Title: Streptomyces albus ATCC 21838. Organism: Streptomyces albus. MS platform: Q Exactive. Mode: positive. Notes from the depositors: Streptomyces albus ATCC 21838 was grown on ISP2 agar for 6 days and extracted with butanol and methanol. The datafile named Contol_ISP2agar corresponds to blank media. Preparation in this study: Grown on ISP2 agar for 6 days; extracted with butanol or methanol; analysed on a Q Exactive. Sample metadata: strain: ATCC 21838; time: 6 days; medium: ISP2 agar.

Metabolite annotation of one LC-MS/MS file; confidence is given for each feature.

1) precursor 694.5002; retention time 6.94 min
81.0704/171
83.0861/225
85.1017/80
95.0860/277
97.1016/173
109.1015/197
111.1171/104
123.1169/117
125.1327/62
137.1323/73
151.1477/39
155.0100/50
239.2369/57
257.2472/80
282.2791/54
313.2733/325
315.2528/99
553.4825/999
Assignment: The ion is C36H73NO9P+. Likely class: Glycerophospholipids.
Peak formulas, by exact mass: 81.0704 C6H9+; 83.0861 C6H11+; 85.1017 C6H13+; 95.0860 C7H11+; 97.1016 C7H13+; 109.1015 C8H13+; 111.1171 C8H15+; 123.1169 C9H15+; 125.1327 C9H17+; 137.1323 C10H17+; 155.0100 C3H8O5P+; 239.2369 C16H31O+; 257.2472 C16H33O2+; 282.2791 C18H36NO+; 313.2733 C19H37O3+; 315.2528 C18H35O4+; 553.4825 C34H65O5+ loss of C2H8NO4P

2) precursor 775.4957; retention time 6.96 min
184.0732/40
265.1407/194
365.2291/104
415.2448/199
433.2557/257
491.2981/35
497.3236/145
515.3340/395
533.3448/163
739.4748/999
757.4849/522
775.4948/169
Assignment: Likely formula C42H72O11 ([M+Na]+, ion C42H72NaO11+). Likely class: Prenol lipids.
Structure candidates for C42H72O11 [M+Na]+, most likely first: CCC(C(=O)O)C1CCC(C)C(C(C)C(O)C(C)C(=O)C(CC)C2OC3(CCC(O)C4(CCC(C)(C5CCC(O)(CC)C(C)O5)O4)O3)C(C)CC2C)O1 (0.46); CCCCCC(OC(C)O)C1(C)CCC2(O1)OC1(C=CC2O)OC(C(CC)C(=O)C(C)C(O)C(C)C2OC(C(CC)C(=O)O)CCC2C)C(C)CC1C (0.09); something else (0.45)
Peak formulas, by exact mass: 265.1407 C13H22NaO4+; 365.2291 C19H34NaO5+; 433.2557 C23H38NaO6+; 497.3236 C29H46NaO5+; 515.3340 C29H48NaO6+; 533.3448 C29H50NaO7+; 757.4849 C42H70NaO10+ loss of H2O; 775.4948 C42H72NaO11+ precursor

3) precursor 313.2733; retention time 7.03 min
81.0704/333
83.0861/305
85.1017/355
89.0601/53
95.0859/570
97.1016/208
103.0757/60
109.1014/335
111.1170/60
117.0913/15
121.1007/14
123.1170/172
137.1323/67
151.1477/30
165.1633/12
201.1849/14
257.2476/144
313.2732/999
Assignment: The ion is C19H37O3+. Likely class: Glycerolipids.
Peak formulas, by exact mass: 81.0704 C6H9+; 83.0861 C6H11+; 85.1017 C6H13+; 95.0859 C7H11+; 97.1016 C7H13+; 103.0757 C5H11O2+; 109.1014 C8H13+; 111.1170 C8H15+; 123.1170 C9H15+ loss of C10H22O3; 137.1323 C10H17+ loss of C9H20O3; 151.1477 C11H19+ loss of C8H18O3; 257.2476 C16H33O2+ loss of C3H4O; 313.2732 C19H37O3+ precursor

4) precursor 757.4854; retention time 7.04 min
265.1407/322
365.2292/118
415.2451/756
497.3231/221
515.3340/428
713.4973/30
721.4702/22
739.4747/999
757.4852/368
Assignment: Likely formula C42H70O10 ([M+Na]+, ion C42H70NaO10+). Likely class: Prenol lipids.
Structure candidates for C42H70O10 [M+Na]+, most likely first: 17-Epi-deoxy(O-8)-salinomycin, CCC(C(=O)O)C1CCC(C)C(C(C)C(O)C(C)C(=O)C(CC)C2OC3(C=CCC4(CCC(C)(C5CCC(O)(CC)C(C)O5)O4)O3)C(C)CC2C)O1 (0.48); CCC1CCC(C2(C)CCC3(O2)OC2(CCC3=O)OC(C(CC)C(=O)C(C)C(O)C(C)C3OC(C(CC)C(=O)O)CCC3C)C(C)CC2C)OC1C (0.22); CCC(CC(C)C(O)C(C)C1OC(C(CC)C(=O)O)CCC1C)C1OC2(C=CC(=O)C3(CCC(C)(C4CCC(O)(CC)C(C)O4)O3)O2)C(C)CC1C (0.05); something else (0.25)
Peak formulas, by exact mass: 265.1407 C13H22NaO4+; 365.2292 C19H34NaO5+; 415.2451 C23H36NaO5+; 497.3231 C29H46NaO5+; 515.3340 C29H48NaO6+; 739.4747 C42H68NaO9+ loss of H2O; 757.4852 C42H70NaO10+ precursor

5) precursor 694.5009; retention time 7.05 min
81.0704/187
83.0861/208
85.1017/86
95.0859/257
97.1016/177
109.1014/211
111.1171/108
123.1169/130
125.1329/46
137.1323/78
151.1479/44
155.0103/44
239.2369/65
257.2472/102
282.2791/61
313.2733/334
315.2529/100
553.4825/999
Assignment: The ion is C36H73NO9P+. Likely class: Glycerophospholipids.
Peak formulas, by exact mass: 81.0704 C6H9+; 83.0861 C6H11+; 85.1017 C6H13+; 95.0859 C7H11+; 97.1016 C7H13+; 109.1014 C8H13+; 111.1171 C8H15+; 123.1169 C9H15+; 125.1329 C9H17+; 137.1323 C10H17+; 151.1479 C11H19+; 155.0103 C3H8O5P+; 239.2369 C16H31O+; 257.2472 C16H33O2+; 282.2791 C18H36NO+; 313.2733 C19H37O3+; 315.2529 C18H35O4+; 553.4825 C34H65O5+ loss of C2H8NO4P

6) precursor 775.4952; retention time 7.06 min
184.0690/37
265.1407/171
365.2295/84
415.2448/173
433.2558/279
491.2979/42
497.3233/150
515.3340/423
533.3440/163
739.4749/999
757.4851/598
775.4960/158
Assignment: Likely formula C42H72O11 ([M+Na]+, ion C42H72NaO11+). Likely class: Prenol lipids.
Structure candidates for C42H72O11 [M+Na]+, most likely first: CCC(C(=O)O)C1CCC(C)C(C(C)C(O)C(C)C(=O)C(CC)C2OC3(CCC(O)C4(CCC(C)(C5CCC(O)(CC)C(C)O5)O4)O3)C(C)CC2C)O1 (0.46); CCCCCC(OC(C)O)C1(C)CCC2(O1)OC1(C=CC2O)OC(C(CC)C(=O)C(C)C(O)C(C)C2OC(C(CC)C(=O)O)CCC2C)C(C)CC1C (0.09); something else (0.45)
Peak formulas, by exact mass: 265.1407 C13H22NaO4+; 365.2295 C19H34NaO5+; 433.2558 C23H38NaO6+; 491.2979 C26H44NaO7+; 497.3233 C29H46NaO5+; 515.3340 C29H48NaO6+; 533.3440 C29H50NaO7+; 757.4851 C42H70NaO10+ loss of H2O; 775.4960 C42H72NaO11+ precursor

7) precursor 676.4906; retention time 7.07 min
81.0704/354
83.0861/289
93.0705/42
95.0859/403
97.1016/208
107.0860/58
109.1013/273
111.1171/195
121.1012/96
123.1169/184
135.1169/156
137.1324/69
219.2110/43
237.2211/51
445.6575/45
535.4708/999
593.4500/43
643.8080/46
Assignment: Level 3: PE 31:1 | C36H70NO8P | [M+H]+. Only the total of carbons and double bonds is known.
Peak formulas, by exact mass: 81.0704 C6H9+; 83.0861 C6H11+; 93.0705 C7H9+; 95.0859 C7H11+; 97.1016 C7H13+; 107.0860 C8H11+; 109.1013 C8H13+; 111.1171 C8H15+; 121.1012 C9H13+; 123.1169 C9H15+; 135.1169 C10H15+; 137.1324 C10H17+; 219.2110 C16H27+; 237.2211 C16H29O+

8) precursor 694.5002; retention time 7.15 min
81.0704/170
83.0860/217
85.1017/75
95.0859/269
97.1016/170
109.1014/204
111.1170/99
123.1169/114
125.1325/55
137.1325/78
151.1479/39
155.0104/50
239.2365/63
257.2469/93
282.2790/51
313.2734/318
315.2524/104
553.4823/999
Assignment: The ion is C36H73NO9P+. Likely class: Glycerophospholipids.
Peak formulas, by exact mass: 81.0704 C6H9+; 83.0860 C6H11+; 85.1017 C6H13+; 95.0859 C7H11+; 97.1016 C7H13+; 109.1014 C8H13+; 111.1170 C8H15+; 123.1169 C9H15+; 125.1325 C9H17+; 137.1325 C10H17+; 155.0104 C3H8O5P+; 239.2365 C16H31O+; 282.2790 C18H36NO+; 313.2734 C19H37O3+; 315.2524 C18H35O4+; 553.4823 C34H65O5+ loss of C2H8NO4P

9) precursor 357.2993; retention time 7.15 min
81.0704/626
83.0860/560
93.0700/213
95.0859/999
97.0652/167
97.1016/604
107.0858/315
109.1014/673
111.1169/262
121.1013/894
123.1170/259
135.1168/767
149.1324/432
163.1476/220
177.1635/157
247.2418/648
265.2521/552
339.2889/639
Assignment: Lipid MG 18:1 (C21H40O4, [M+H]+), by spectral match. Belongs to monoacylglycerol.
Peak formulas, by exact mass: 81.0704 C6H9+; 83.0860 C6H11+; 93.0700 C7H9+; 95.0859 C7H11+; 97.0652 C6H9O+; 97.1016 C7H13+; 107.0858 C8H11+; 109.1014 C8H13+; 111.1169 C8H15+; 121.1013 C9H13+; 123.1170 C9H15+; 135.1168 C10H15+; 149.1324 C11H17+; 163.1476 C12H19+ loss of C9H22O4; 177.1635 C13H21+ loss of C8H20O4; 247.2418 C18H31+ loss of C3H10O4; 265.2521 C18H33O+ loss of C3H8O3; 339.2889 C21H39O3+ loss of H2O

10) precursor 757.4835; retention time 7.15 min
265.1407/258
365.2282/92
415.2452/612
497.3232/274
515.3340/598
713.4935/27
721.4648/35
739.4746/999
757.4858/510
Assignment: Likely formula C42H70O10 ([M+Na]+, ion C42H70NaO10+). Likely class: Prenol lipids.
Structure candidates for C42H70O10 [M+Na]+, most likely first: 17-Epi-deoxy(O-8)-salinomycin, CCC(C(=O)O)C1CCC(C)C(C(C)C(O)C(C)C(=O)C(CC)C2OC3(C=CCC4(CCC(C)(C5CCC(O)(CC)C(C)O5)O4)O3)C(C)CC2C)O1 (0.48); CCC1CCC(C2(C)CCC3(O2)OC2(CCC3=O)OC(C(CC)C(=O)C(C)C(O)C(C)C3OC(C(CC)C(=O)O)CCC3C)C(C)CC2C)OC1C (0.22); CCC(CC(C)C(O)C(C)C1OC(C(CC)C(=O)O)CCC1C)C1OC2(C=CC(=O)C3(CCC(C)(C4CCC(O)(CC)C(C)O4)O3)O2)C(C)CC1C (0.05); something else (0.25)
Peak formulas, by exact mass: 265.1407 C13H22NaO4+; 365.2282 C28H29+; 415.2452 C23H36NaO5+; 497.3232 C29H46NaO5+; 515.3340 C29H48NaO6+; 739.4746 C42H68NaO9+ loss of H2O; 757.4858 C42H70NaO10+ precursor

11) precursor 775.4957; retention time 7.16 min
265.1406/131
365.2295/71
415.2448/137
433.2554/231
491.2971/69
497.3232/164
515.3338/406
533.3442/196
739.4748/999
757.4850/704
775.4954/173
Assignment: Likely formula C42H72O11 ([M+Na]+, ion C42H72NaO11+). Likely class: Prenol lipids.
Structure candidates for C42H72O11 [M+Na]+, most likely first: CCC(C(=O)O)C1CCC(C)C(C(C)C(O)C(C)C(=O)C(CC)C2OC3(CCC(O)C4(CCC(C)(C5CCC(O)(CC)C(C)O5)O4)O3)C(C)CC2C)O1 (0.46); CCCCCC(OC(C)O)C1(C)CCC2(O1)OC1(C=CC2O)OC(C(CC)C(=O)C(C)C(O)C(C)C2OC(C(CC)C(=O)O)CCC2C)C(C)CC1C (0.09); something else (0.45)
Peak formulas, by exact mass: 265.1406 C13H22NaO4+; 365.2295 C19H34NaO5+; 433.2554 C23H38NaO6+; 491.2971 C26H44NaO7+; 497.3232 C29H46NaO5+; 515.3338 C29H48NaO6+; 533.3442 C29H50NaO7+; 757.4850 C42H70NaO10+ loss of H2O; 775.4954 C42H72NaO11+ precursor

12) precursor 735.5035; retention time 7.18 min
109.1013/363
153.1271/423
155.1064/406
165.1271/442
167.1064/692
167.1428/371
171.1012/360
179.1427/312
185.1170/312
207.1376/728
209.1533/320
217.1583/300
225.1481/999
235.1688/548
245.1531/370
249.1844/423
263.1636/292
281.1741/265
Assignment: The ion is C42H71O10+.
Peak formulas, by exact mass: 109.1013 C8H13+; 153.1271 C10H17O+; 155.1064 C9H15O2+; 165.1271 C11H17O+; 167.1064 C10H15O2+; 167.1428 C11H19O+; 171.1012 C9H15O3+; 179.1427 C12H19O+; 185.1170 C10H17O3+; 207.1376 C13H19O2+; 209.1533 C13H21O2+; 217.1583 C15H21O+; 225.1481 C13H21O3+; 235.1688 C15H23O2+; 245.1531 C16H21O2+; 249.1844 C16H25O2+; 263.1636 C16H23O3+; 281.1741 C16H25O4+

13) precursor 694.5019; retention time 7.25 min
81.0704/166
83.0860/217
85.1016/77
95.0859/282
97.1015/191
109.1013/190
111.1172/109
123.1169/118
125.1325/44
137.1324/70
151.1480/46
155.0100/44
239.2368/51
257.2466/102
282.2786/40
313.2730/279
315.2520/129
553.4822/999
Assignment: The ion is C36H73NO9P+. Likely class: Glycerophospholipids.
Peak formulas, by exact mass: 81.0704 C6H9+; 83.0860 C6H11+; 85.1016 C6H13+; 95.0859 C7H11+; 97.1015 C7H13+; 109.1013 C8H13+; 111.1172 C8H15+; 123.1169 C9H15+; 125.1325 C9H17+; 137.1324 C10H17+; 151.1480 C11H19+; 155.0100 C3H8O5P+; 239.2368 C16H31O+; 282.2786 C18H36NO+; 313.2730 C19H37O3+; 553.4822 C34H65O5+ loss of C2H8NO4P

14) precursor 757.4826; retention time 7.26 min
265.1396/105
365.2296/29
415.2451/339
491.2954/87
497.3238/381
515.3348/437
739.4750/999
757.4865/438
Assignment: Likely formula C42H70O10 ([M+Na]+, ion C42H70NaO10+). Likely class: Prenol lipids.
Structure candidates for C42H70O10 [M+Na]+, most likely first: 17-Epi-deoxy(O-8)-salinomycin, CCC(C(=O)O)C1CCC(C)C(C(C)C(O)C(C)C(=O)C(CC)C2OC3(C=CCC4(CCC(C)(C5CCC(O)(CC)C(C)O5)O4)O3)C(C)CC2C)O1 (0.48); CCC1CCC(C2(C)CCC3(O2)OC2(CCC3=O)OC(C(CC)C(=O)C(C)C(O)C(C)C3OC(C(CC)C(=O)O)CCC3C)C(C)CC2C)OC1C (0.22); CCC(CC(C)C(O)C(C)C1OC(C(CC)C(=O)O)CCC1C)C1OC2(C=CC(=O)C3(CCC(C)(C4CCC(O)(CC)C(C)O4)O3)O2)C(C)CC1C (0.05); something else (0.25)
Peak formulas, by exact mass: 415.2451 C23H36NaO5+; 497.3238 C29H46NaO5+; 515.3348 C29H48NaO6+; 739.4750 C42H68NaO9+ loss of H2O; 757.4865 C42H70NaO10+ precursor

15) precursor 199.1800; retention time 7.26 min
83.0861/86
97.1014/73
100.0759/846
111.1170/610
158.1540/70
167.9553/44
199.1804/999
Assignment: C11H23N2O+ fits the precursor and fragments; [M+H]+ of C11H22N2O. Structure not assigned.
Peak formulas, by exact mass: 83.0861 C6H11+ loss of C5H12N2O; 97.1014 C7H13+ loss of C4H10N2O; 100.0759 C5H10NO+ loss of C6H13N; 111.1170 C8H15+ loss of C3H8N2O; 158.1540 C9H20NO+ loss of C2H3N; 199.1804 C11H23N2O+ precursor

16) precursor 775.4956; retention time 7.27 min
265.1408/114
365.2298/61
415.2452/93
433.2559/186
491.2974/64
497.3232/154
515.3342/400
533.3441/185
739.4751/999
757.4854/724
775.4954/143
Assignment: Likely formula C42H72O11 ([M+Na]+, ion C42H72NaO11+). Likely class: Prenol lipids.
Structure candidates for C42H72O11 [M+Na]+, most likely first: CCC(C(=O)O)C1CCC(C)C(C(C)C(O)C(C)C(=O)C(CC)C2OC3(CCC(O)C4(CCC(C)(C5CCC(O)(CC)C(C)O5)O4)O3)C(C)CC2C)O1 (0.46); CCCCCC(OC(C)O)C1(C)CCC2(O1)OC1(C=CC2O)OC(C(CC)C(=O)C(C)C(O)C(C)C2OC(C(CC)C(=O)O)CCC2C)C(C)CC1C (0.09); something else (0.45)
Peak formulas, by exact mass: 265.1408 C13H22NaO4+; 365.2298 C19H34NaO5+; 415.2452 C23H36NaO5+; 433.2559 C23H38NaO6+; 491.2974 C26H44NaO7+; 497.3232 C29H46NaO5+; 515.3342 C29H48NaO6+; 533.3441 C29H50NaO7+; 757.4854 C42H70NaO10+ loss of H2O; 775.4954 C42H72NaO11+ precursor

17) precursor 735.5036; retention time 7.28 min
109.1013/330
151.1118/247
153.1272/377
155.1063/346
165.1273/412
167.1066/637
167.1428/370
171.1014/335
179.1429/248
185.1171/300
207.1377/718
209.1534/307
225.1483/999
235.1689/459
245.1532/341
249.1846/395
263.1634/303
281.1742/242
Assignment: The ion is C42H71O10+.
Peak formulas, by exact mass: 109.1013 C8H13+; 151.1118 C10H15O+; 153.1272 C10H17O+; 155.1063 C9H15O2+; 165.1273 C11H17O+; 167.1066 C10H15O2+; 167.1428 C11H19O+; 171.1014 C9H15O3+; 179.1429 C12H19O+; 185.1171 C10H17O3+; 207.1377 C13H19O2+; 209.1534 C13H21O2+; 225.1483 C13H21O3+; 235.1689 C15H23O2+; 245.1532 C16H21O2+; 249.1846 C16H25O2+; 281.1742 C16H25O4+

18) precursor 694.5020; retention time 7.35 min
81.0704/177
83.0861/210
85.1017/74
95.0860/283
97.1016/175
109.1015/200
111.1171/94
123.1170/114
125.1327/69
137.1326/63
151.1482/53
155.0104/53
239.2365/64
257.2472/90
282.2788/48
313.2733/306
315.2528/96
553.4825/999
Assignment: The ion is C36H73NO9P+. Likely class: Glycerophospholipids.
Peak formulas, by exact mass: 81.0704 C6H9+; 83.0861 C6H11+; 85.1017 C6H13+; 95.0860 C7H11+; 97.1016 C7H13+; 109.1015 C8H13+; 111.1171 C8H15+; 123.1170 C9H15+; 125.1327 C9H17+; 137.1326 C10H17+; 151.1482 C11H19+; 155.0104 C3H8O5P+; 239.2365 C16H31O+; 257.2472 C16H33O2+; 282.2788 C18H36NO+; 313.2733 C19H37O3+; 315.2528 C18H35O4+; 553.4825 C34H65O5+ loss of C2H8NO4P

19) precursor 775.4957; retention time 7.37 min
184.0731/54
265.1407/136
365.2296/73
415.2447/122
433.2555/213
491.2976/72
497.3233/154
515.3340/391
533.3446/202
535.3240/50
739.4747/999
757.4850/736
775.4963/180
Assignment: Likely formula C42H72O11 ([M+Na]+, ion C42H72NaO11+). Likely class: Prenol lipids.
Structure candidates for C42H72O11 [M+Na]+, most likely first: CCC(C(=O)O)C1CCC(C)C(C(C)C(O)C(C)C(=O)C(CC)C2OC3(CCC(O)C4(CCC(C)(C5CCC(O)(CC)C(C)O5)O4)O3)C(C)CC2C)O1 (0.46); CCCCCC(OC(C)O)C1(C)CCC2(O1)OC1(C=CC2O)OC(C(CC)C(=O)C(C)C(O)C(C)C2OC(C(CC)C(=O)O)CCC2C)C(C)CC1C (0.09); something else (0.45)
Peak formulas, by exact mass: 265.1407 C13H22NaO4+; 365.2296 C19H34NaO5+; 433.2555 C23H38NaO6+; 491.2976 C26H44NaO7+; 497.3233 C29H46NaO5+; 515.3340 C29H48NaO6+; 533.3446 C29H50NaO7+; 535.3240 C28H48NaO8+; 757.4850 C42H70NaO10+ loss of H2O; 775.4963 C42H72NaO11+ precursor

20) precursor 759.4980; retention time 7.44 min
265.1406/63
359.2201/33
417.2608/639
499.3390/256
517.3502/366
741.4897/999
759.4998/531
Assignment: Likely formula C42H72O10 ([M+Na]+, ion C42H72NaO10+). Likely class: Prenol lipids.
Structure candidates for C42H72O10 [M+Na]+, most likely first: CCC(C(=O)O)C1CCC(C)C(C(C)C(O)C(C)C(=O)C(CC)C2OC3(CCCC4(CCC(C)(C5CCC(O)(CC)C(C)O5)O4)O3)C(C)CC2C)O1 (0.12); CCC(C(=O)O)C1CCC(C)C(C(C)C(O)C(C)C(=O)C(CC)C2OC3(C=CCC4(CCC(C)(CCCC(O)(CC)C(C)O)O4)O3)C(C)CC2C)O1 (0.09); CCCCCC(OC(C)O)C1(C)CCC2(CC=CC3(OC(C(CC)C(=O)C(C)C(O)C(C)C4OC(C(CC)C(=O)O)CCC4C)C(C)CC3C)O2)O1 (0.08); something else (0.71)
Peak formulas, by exact mass: 265.1406 C13H22NaO4+; 417.2608 C23H38NaO5+; 499.3390 C29H48NaO5+; 517.3502 C29H50NaO6+; 741.4897 C42H70NaO9+ loss of H2O; 759.4998 C42H72NaO10+ precursor

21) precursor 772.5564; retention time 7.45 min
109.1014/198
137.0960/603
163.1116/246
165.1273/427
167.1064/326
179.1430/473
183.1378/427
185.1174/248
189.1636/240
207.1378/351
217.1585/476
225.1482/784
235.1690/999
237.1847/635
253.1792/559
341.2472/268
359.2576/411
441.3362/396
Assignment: Likely formula C42H74O11 ([M+NH4]+, ion C42H78NO11+).
Peak formulas, by exact mass: 109.1014 C8H13+; 137.0960 C9H13O+; 163.1116 C11H15O+; 165.1273 C11H17O+; 167.1064 C10H15O2+; 179.1430 C12H19O+; 183.1378 C11H19O2+; 185.1174 C10H17O3+; 189.1636 C14H21+; 207.1378 C13H19O2+; 217.1585 C15H21O+; 225.1482 C13H21O3+; 235.1690 C15H23O2+; 237.1847 C15H25O2+; 253.1792 C15H25O3+; 341.2472 C23H33O2+; 359.2576 C23H35O3+

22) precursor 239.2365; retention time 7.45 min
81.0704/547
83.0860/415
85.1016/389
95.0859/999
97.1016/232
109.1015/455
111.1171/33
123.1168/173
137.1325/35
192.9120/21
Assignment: The ion is C16H31O+. Likely class: Fatty Acyls.
Peak formulas, by exact mass: 81.0704 C6H9+ loss of C10H22O; 83.0860 C6H11+ loss of C10H20O; 85.1016 C6H13+ loss of C10H18O; 95.0859 C7H11+ loss of C9H20O; 97.1016 C7H13+ loss of C9H18O; 109.1015 C8H13+ loss of C8H18O; 123.1168 C9H15+ loss of C7H16O

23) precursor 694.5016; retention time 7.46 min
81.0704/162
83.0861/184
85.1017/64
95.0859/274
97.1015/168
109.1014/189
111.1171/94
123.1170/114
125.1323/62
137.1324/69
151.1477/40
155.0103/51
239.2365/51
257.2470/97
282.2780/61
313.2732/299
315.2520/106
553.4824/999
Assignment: The ion is C36H73NO9P+. Likely class: Glycerophospholipids.
Peak formulas, by exact mass: 81.0704 C6H9+; 83.0861 C6H11+; 85.1017 C6H13+; 95.0859 C7H11+; 97.1015 C7H13+; 109.1014 C8H13+; 111.1171 C8H15+; 123.1170 C9H15+; 125.1323 C9H17+; 137.1324 C10H17+; 151.1477 C11H19+; 155.0103 C3H8O5P+; 239.2365 C16H31O+; 257.2470 C16H33O2+; 313.2732 C19H37O3+; 553.4824 C34H65O5+ loss of C2H8NO4P

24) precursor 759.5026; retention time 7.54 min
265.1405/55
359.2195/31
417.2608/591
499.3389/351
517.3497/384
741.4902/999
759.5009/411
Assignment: Likely formula C42H72O10 ([M+Na]+, ion C42H72NaO10+). Likely class: Prenol lipids.
Structure candidates for C42H72O10 [M+Na]+, most likely first: CCC(C(=O)O)C1CCC(C)C(C(C)C(O)C(C)C(=O)C(CC)C2OC3(CCCC4(CCC(C)(C5CCC(O)(CC)C(C)O5)O4)O3)C(C)CC2C)O1 (0.12); CCC(C(=O)O)C1CCC(C)C(C(C)C(O)C(C)C(=O)C(CC)C2OC3(C=CCC4(CCC(C)(CCCC(O)(CC)C(C)O)O4)O3)C(C)CC2C)O1 (0.09); CCCCCC(OC(C)O)C1(C)CCC2(CC=CC3(OC(C(CC)C(=O)C(C)C(O)C(C)C4OC(C(CC)C(=O)O)CCC4C)C(C)CC3C)O2)O1 (0.08); something else (0.71)
Peak formulas, by exact mass: 265.1405 C13H22NaO4+; 417.2608 C23H38NaO5+; 499.3389 C29H48NaO5+; 517.3497 C29H50NaO6+; 741.4902 C42H70NaO9+ loss of H2O; 759.5009 C42H72NaO10+ precursor

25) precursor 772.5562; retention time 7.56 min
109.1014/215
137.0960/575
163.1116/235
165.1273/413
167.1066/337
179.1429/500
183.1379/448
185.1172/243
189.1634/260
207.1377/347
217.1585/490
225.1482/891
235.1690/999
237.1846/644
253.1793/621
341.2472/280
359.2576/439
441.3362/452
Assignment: Likely formula C42H74O11 ([M+NH4]+, ion C42H78NO11+).
Peak formulas, by exact mass: 109.1014 C8H13+; 137.0960 C9H13O+; 163.1116 C11H15O+; 165.1273 C11H17O+; 167.1066 C10H15O2+; 179.1429 C12H19O+; 183.1379 C11H19O2+; 185.1172 C10H17O3+; 189.1634 C14H21+; 207.1377 C13H19O2+; 217.1585 C15H21O+; 225.1482 C13H21O3+; 235.1690 C15H23O2+; 237.1846 C15H25O2+; 253.1793 C15H25O3+; 341.2472 C23H33O2+; 359.2576 C23H35O3+

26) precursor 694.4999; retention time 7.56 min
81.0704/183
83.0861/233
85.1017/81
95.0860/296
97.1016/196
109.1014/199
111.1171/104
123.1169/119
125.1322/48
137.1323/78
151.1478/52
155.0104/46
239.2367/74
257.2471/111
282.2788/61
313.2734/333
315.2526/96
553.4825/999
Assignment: The ion is C36H73NO9P+. Likely class: Glycerophospholipids.
Peak formulas, by exact mass: 81.0704 C6H9+; 83.0861 C6H11+; 85.1017 C6H13+; 95.0860 C7H11+; 97.1016 C7H13+; 109.1014 C8H13+; 111.1171 C8H15+; 123.1169 C9H15+; 125.1322 C9H17+; 137.1323 C10H17+; 151.1478 C11H19+; 155.0104 C3H8O5P+; 239.2367 C16H31O+; 257.2471 C16H33O2+; 282.2788 C18H36NO+; 313.2734 C19H37O3+; 315.2526 C18H35O4+; 553.4825 C34H65O5+ loss of C2H8NO4P

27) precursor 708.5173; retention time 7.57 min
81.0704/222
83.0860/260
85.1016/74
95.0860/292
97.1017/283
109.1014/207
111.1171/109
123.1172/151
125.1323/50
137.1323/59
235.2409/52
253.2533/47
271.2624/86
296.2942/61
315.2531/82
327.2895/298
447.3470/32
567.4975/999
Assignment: The ion is C37H75NO9P+. Likely class: Glycerophospholipids.
Peak formulas, by exact mass: 81.0704 C6H9+; 83.0860 C6H11+; 85.1016 C6H13+; 95.0860 C7H11+; 97.1017 C7H13+; 109.1014 C8H13+; 111.1171 C8H15+; 123.1172 C9H15+; 125.1323 C9H17+; 137.1323 C10H17+; 253.2533 C17H33O+; 296.2942 C19H38NO+; 315.2531 C18H35O4+; 327.2895 C20H39O3+; 567.4975 C35H67O5+ loss of C2H8NO4P

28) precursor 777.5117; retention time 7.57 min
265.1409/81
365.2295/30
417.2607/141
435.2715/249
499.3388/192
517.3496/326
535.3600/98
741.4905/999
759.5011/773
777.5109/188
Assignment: Likely formula C42H74O11 ([M+Na]+, ion C42H74NaO11+). Likely class: Prenol lipids.
Peak formulas, by exact mass: 265.1409 C13H22NaO4+; 417.2607 C23H38NaO5+; 435.2715 C23H40NaO6+; 499.3388 C29H48NaO5+; 517.3496 C29H50NaO6+; 535.3600 C29H52NaO7+; 759.5011 C42H72NaO10+ loss of H2O; 777.5109 C42H74NaO11+ precursor

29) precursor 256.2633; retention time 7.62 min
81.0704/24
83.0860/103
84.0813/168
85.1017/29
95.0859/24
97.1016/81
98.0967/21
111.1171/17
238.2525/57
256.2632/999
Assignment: Likely formula C16H33NO ([M+H]+, ion C16H34NO+).
Peak formulas, by exact mass: 81.0704 C6H9+ loss of C10H25NO; 83.0860 C6H11+ loss of C10H23NO; 84.0813 C5H10N+ loss of C11H24O; 85.1017 C6H13+ loss of C10H21NO; 95.0859 C7H11+ loss of C9H23NO; 97.1016 C7H13+ loss of C9H21NO; 98.0967 C6H12N+ loss of C10H22O; 111.1171 C8H15+ loss of C8H19NO; 238.2525 C16H32N+ loss of H2O; 256.2632 C16H34NO+ precursor
